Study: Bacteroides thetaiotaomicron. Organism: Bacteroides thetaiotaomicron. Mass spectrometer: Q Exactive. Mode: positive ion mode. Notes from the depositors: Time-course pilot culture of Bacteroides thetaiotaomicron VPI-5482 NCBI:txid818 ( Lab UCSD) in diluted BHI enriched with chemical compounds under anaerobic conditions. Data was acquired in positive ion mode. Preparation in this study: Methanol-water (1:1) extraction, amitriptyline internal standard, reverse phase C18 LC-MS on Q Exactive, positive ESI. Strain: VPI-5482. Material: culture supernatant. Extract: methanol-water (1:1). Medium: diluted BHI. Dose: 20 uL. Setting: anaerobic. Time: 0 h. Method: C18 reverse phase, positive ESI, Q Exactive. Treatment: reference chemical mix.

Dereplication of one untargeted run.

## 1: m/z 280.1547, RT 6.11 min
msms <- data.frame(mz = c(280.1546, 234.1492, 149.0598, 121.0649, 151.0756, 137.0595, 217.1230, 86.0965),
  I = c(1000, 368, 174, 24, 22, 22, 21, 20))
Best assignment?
Ion formula C15H22NO4+; adduct and structure open. Class: Carboxylic acids and derivatives.
Annotated peaks: 280.1546: precursor | 234.1492: C14H20NO2+ | 217.1230: C14H17O2+ | 151.0756: C9H11O2+ | 149.0598: C9H9O2+ | 137.0595: C8H9O2+ | 121.0649: C8H9O+ | 86.0965: C5H12N+

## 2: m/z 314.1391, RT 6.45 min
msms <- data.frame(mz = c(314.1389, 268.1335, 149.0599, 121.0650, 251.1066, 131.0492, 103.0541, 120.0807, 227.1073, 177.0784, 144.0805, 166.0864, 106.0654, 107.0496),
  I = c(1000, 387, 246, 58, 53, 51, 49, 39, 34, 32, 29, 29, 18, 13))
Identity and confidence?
Ion formula C18H20NO4+; adduct and structure open. Class: Carboxylic acids and derivatives.
Annotated peaks: 314.1389: precursor | 268.1335: C17H18NO2+ | 251.1066: C17H15O2+ | 227.1073: C15H15O2+ | 166.0864: C9H12NO2+ | 149.0599: C9H9O2+ | 144.0805: C10H10N+ | 131.0492: C9H7O+ | 121.0650: C8H9O+ | 120.0807: C8H10N+ | 106.0654: C7H8N+ | 103.0541: C8H7+

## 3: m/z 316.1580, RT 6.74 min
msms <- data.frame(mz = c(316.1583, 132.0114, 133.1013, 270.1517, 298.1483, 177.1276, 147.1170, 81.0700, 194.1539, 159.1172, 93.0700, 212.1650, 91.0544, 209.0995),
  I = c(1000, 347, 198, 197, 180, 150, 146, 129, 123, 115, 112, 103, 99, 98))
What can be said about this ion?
C15H26NO4S+; most likely C15H25NO4S as [M+H]+. No structure assigned. Class: Carboxylic acids and derivatives.
Ranked candidates for C15H25NO4S [M+H]+: O=C(O)CCCCCCC=CCCC1NC(C(=O)O)CS1 (in silico) (11%) | something else (89%)
Annotated peaks: 316.1583: precursor | 298.1483: C15H24NO3S+ | 270.1517: C14H24NO2S+ | 212.1650: C12H22NO2+ | 209.0995: C12H17OS+ | 194.1539: C12H20NO+ | 177.1276: C12H17O+ | 159.1172: C12H15+ | 147.1170: C11H15+ | 133.1013: C10H13+ | 132.0114: C4H6NO2S+ | 93.0700: C7H9+ | 91.0544: C7H7+ | 81.0700: C6H9+

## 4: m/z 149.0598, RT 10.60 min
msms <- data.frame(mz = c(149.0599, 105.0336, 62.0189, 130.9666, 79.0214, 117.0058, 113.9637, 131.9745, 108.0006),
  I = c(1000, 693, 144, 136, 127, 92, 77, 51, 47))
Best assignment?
C9H9O2+; most likely C9H8O2 as [M+H]+. No structure assigned.
Ranked candidates for C9H8O2 [M+H]+: Cinnamic acid, O=C(O)C=Cc1ccccc1 (33%) | Vinyl benzoate, C=COC(=O)c1ccccc1 (18%) | something else (49%)
Annotated peaks: 149.0599: precursor | 105.0336: C7H5O+
